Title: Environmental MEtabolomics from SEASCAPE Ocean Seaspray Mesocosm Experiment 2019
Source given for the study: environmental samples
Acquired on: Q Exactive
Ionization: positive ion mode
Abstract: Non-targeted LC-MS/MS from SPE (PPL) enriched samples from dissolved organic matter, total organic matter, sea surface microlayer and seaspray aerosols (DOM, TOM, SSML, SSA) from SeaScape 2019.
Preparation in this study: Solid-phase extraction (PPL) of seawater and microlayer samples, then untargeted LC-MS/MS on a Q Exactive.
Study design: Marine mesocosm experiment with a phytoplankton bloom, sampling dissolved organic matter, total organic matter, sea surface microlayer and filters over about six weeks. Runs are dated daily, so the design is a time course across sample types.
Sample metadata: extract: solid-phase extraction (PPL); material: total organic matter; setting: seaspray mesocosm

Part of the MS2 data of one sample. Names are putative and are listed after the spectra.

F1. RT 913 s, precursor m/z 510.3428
86.0963	4	C5H12N+
104.1069	100	C5H14NO+
132.1020	29	C6H14NO2+
178.1077	9	C7H16NO4+
510.3428	15	C28H48NO7+ precursor
F2. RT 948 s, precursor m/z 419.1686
69.0698	29	C5H9+
99.0076	6	C4H3O3+
149.0236	100	C8H5O3+
150.0269	6
167.0341	7	C8H7O4+
217.0862	41	C13H13O3+
218.0895	4
235.0969	14	C13H15O4+
419.1683	25	C20H28NaO8+ precursor
F3. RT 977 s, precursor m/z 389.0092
166.0058	100	C8H5ClNO+
167.0136	8
261.0663	10	C16H9N2O2+
262.0742	32	C16H10N2O2+•
290.0692	6
297.0432	31	C16H10ClN2O2+ (C2HClO2 lost)
298.0510	83	C16H11ClN2O2+•
317.0564	8
318.0642	5
325.0384	6	C17H10ClN2O3+ (CHClO lost)
333.0200	11	C16H11Cl2N2O2+ (C2O2 lost)
F4. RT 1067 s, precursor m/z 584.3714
86.0963	17	C5H12N+
104.1069	100	C5H14NO+
105.1102	5
124.9999	11	C2H6O4P+
184.0735	54	C5H15NO4P+
F5. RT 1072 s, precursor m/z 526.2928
62.0599	68	C2H8NO+
67.0541	58	C5H7+
79.0540	72	C6H7+
81.0697	55	C6H9+
91.0541	84	C7H7+
93.0697	100	C7H9+
95.0852	56	C7H11+
98.9838	34	H4O4P+
105.0698	78	C8H9+
107.0855	48	C8H11+
117.0698	49	C9H9+
119.0855	82	C9H11+
131.0856	81	C10H11+
133.1011	61	C10H13+
143.0858	39	C11H11+
145.1012	50	C11H13+
354.2802	37	C24H36NO+
385.2738	78	C25H37O3+
F6. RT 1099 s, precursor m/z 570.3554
86.0964	17	C5H12N+
104.1070	7	C5H14NO+
124.9997	12	C2H6O4P+
184.0735	100	C5H15NO4P+
F7. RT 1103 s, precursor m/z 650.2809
59.0489	13	C3H7O+
73.0646	11	C4H9O+
117.0546	76	C5H9O3+
149.0235	100	C8H5O3+
163.0393	53	C9H7O3+
184.0734	24	C9H12O4+•
189.0548	21	C11H9O3+
193.0497	13	C10H9O4+
207.0656	18	C11H11O4+
217.0862	32	C13H13O3+
235.0967	19	C13H15O4+
283.0820	18	C13H15O7+
351.1494	13
351.1778	13
383.1124	13	C21H19O7+
401.1255	11
415.1395	55	C22H23O8+
441.1545	20	C24H25O8+
F8. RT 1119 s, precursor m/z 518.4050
104.1069	100	C5H14NO+
132.1019	25	C6H14NO2+
518.4053	31	C28H56NO7+ precursor
F9. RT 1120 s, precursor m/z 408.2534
158.0966	48	C11H12N+
173.1200	18	C12H15N+•
175.1119	10	C12H15O+
191.1432	5	C13H19O+
236.1069	4	C16H14NO+
250.1232	6	C17H16NO+
277.1462	6
292.1699	89	C20H22NO+
293.1776	77	C20H23NO+•
318.2216	18	C23H28N+ (C3H6O3 lost)
320.2011	49	C22H26NO+ (C4H8O2 lost)
325.1674	21	C20H23NO3+•
334.1815	16
335.2246	46	C23H29NO+•
336.1593	7	C21H22NO3+ (C5H12 lost)
348.2321	7	C24H30NO+ (C2H4O2 lost)
352.1909	100	C22H26NO3+ (C4H8 lost)
408.2538	81	C26H34NO3+ precursor
F10. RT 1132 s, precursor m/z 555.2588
69.0697	15	C5H9+
149.0234	100	C8H5O3+
167.0337	6	C8H7O4+
199.0754	10	C13H11O2+
217.0860	53	C13H13O3+
235.0965	13	C13H15O4+
253.1071	33	C13H17O5+
383.1126	14	C21H19O7+
401.1233	13	C21H21O8+
F11. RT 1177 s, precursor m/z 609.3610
155.0317	98	C5H8NaO4+
155.0681	54	C6H12NaO3+
183.0627	53	C7H12NaO4+
183.0999	37	C8H16NaO3+
199.0576	100	C7H12NaO5+
199.0944	58	C8H16NaO4+
227.0891	39	C9H16NaO5+
243.0843	53	C9H16NaO6+
243.1211	42	C10H20NaO5+
260.0878	30
271.1163	54	C11H20NaO6+
271.1503	47
287.1116	33
331.1381	32	C15H23O8+
359.1676	74	C15H28NaO8+
375.1665	32
497.2456	34
F12. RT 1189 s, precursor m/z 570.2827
60.0443	24
79.0542	20
81.0697	23
88.0393	73
91.0542	31	C7H7+
93.0699	28	C7H9+
95.0854	20	C7H11+
98.9842	49	H4O4P+
105.0697	26	C8H9+
106.0498	100	C3H8NO3+
107.0857	22	C8H11+
119.0855	24	C9H11+
131.0853	28	C10H11+
133.1014	25	C10H13+
145.1014	23	C11H13+
171.1173	16	C13H15+
173.0210	19	C3H10O6P+
385.2745	20	C25H37O3+
F13. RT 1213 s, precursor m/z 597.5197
70.0650	29	C4H8N+
115.0865	100	C5H11N2O+
116.0706	14	C5H10NO2+
133.0969	5	C5H13N2O2+
209.1898	5	C14H25O+
305.2591	8	C19H33N2O+
323.2695	9	C19H35N2O2+
324.2532	12	C19H34NO3+
341.2803	5	C19H37N2O3+
F14. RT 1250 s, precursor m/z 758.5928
58.0651	26	C3H8N+
95.0860	23	C7H11+
100.1120	99	C6H14N+
144.1022	100	C7H14NO2+
162.1124	49	C7H16NO3+
184.0726	45
200.1286	38	C10H18NO3+
236.1497	33	C10H22NO5+
334.6582	15
446.3622	18	C28H48NO3+
456.3783	35
474.3791	99	C26H52NO6+
476.3487	22	C29H48O5+•
482.3961	15
494.3620	36
500.4088	58	C32H54NO3+
502.3667	24	C31H50O5+•
520.3804	69
F15. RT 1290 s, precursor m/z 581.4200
81.0696	87	C6H9+
95.0851	84	C7H11+
119.0853	78	C9H11+
121.1013	76	C9H13+
131.0857	76	C10H11+
133.1013	85	C10H13+
135.1171	79	C10H15+
145.1014	84	C11H13+
147.1171	89	C11H15+
149.1327	78	C11H17+
159.1173	97	C12H15+
161.1328	74	C12H17+
173.1327	97	C13H17+
185.1327	91	C14H17+
187.1479	76	C14H19+
199.1473	75	C15H19+
213.1635	69	C16H21+
489.3728	100
F16. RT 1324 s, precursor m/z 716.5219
67.0541	35	C5H7+
69.0696	47	C5H9+
81.0696	71	C6H9+
83.0854	61	C6H11+
93.0694	27	C7H9+
95.0854	100	C7H11+
97.1011	56	C7H13+
107.0851	28	C8H11+
109.1010	50	C8H13+
111.1167	27	C8H15+
121.1010	85	C9H13+
123.1168	33	C9H15+
135.1167	78	C10H15+
149.1324	30	C11H17+
237.2207	33	C16H29O+
265.2535	24	C18H33O+
280.2639	52	C18H34NO+
575.5037	42	C37H67O4+

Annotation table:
F1 (510.3428): Ion formula C28H48NO7+; adduct and structure open. Class: Fatty Acyls. Confidence 0.91.
F2 (419.1686): Ion formula C20H28NaO8+; adduct and structure open. This ion alone may not settle the call. Confidence 0.91.
F3 (389.0092): Ion C18H11Cl2N2O4+, likely [M+H]+ of C18H10Cl2N2O4; structure open.
F4 (584.3714): LPC 23:5, C31H54NO7P, [M+H]+; lysophosphatidylcholine by its class-specific fragments.
F5 (526.2928): [M+H]+ of LPE 22:6, C27H44NO7P (rule-based lipid annotation).
F6 (570.3554): Ion formula C30H53NO7P+; adduct and structure open. Class: Glycerophospholipids. Confidence 1.00.
F7 (650.2809): Ion C32H44NO13+, likely [M+NH4]+ of C32H40O13; structure open. Class: Carboxylic acids and derivatives.
F8 (518.4050): Ion formula C28H56NO7+; adduct and structure open. Confidence 0.98.
F9 (408.2534): Ion formula C26H34NO3+; adduct and structure open. Confidence 1.00.
F10 (555.2588): Formula only (level 4): ion C31H39O9+; adduct uncertain.
F11 (609.3610): Ion C31H54NaO10+, likely [M+Na]+ of C31H54O10; structure open.
Candidates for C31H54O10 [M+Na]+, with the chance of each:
CCCCCCCCc1ccc(OCCOCCOCCOCCOCCOCCOCCOCC(=O)OC)cc1: 16%
COC(=O)COCCOCCOCCOCCOCCOCCOCCOc1ccc(C(C)(C)CC(C)(C)C)cc1 (in silico): 7%
something else: 77%
F12 (570.2827): C28H44NO9P, [M+H]+: LPS 22:6 or an isomer (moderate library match). The chain is known only by its carbons and double bonds. Compound class: lysophosphatidylserine.
F13 (597.5197): Ion C35H69N2O5+, likely [M+H]+ of C35H68N2O5; structure open. Class: Carboxylic acids and derivatives. Confidence 0.99.
Candidates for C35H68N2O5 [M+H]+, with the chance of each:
CCCCCCCCCCCCCCCC(=O)OC(CCCCCCCCCCC)CC(=O)NC(CCCN)C(=O)O (in silico): 17%
CCCCCCCCCCCCCCCC(=O)OC(CCCCCC)CCCCCCC(=O)NC(CCCN)C(=O)O: 13%
something else: 70%
F14 (758.5928): DGTS 36:5, C46H79NO7, [M+H]+; DGTS or DGTA betaine lipid by its class-specific fragments. Sum composition; the individual chains are not resolved.
F15 (581.4200): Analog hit: Alisol F 24-acetate | CC(=O)OC(C1CC(C)C2=C3CC(O)C4C5(C)CCC(=O)C(C)(C)C5CCC4(C)C3(C)CC2O1)C(C)(C)O | [M+H-H2O]+ | delta +68.0626 | +C5H8. Ion formula C37H57O5+. The link is tentative.
F16 (716.5219): phosphatidylethanolamine; PE 34:2; C39H74NO8P; [M+H]+. Only the total of carbons and double bonds is known.
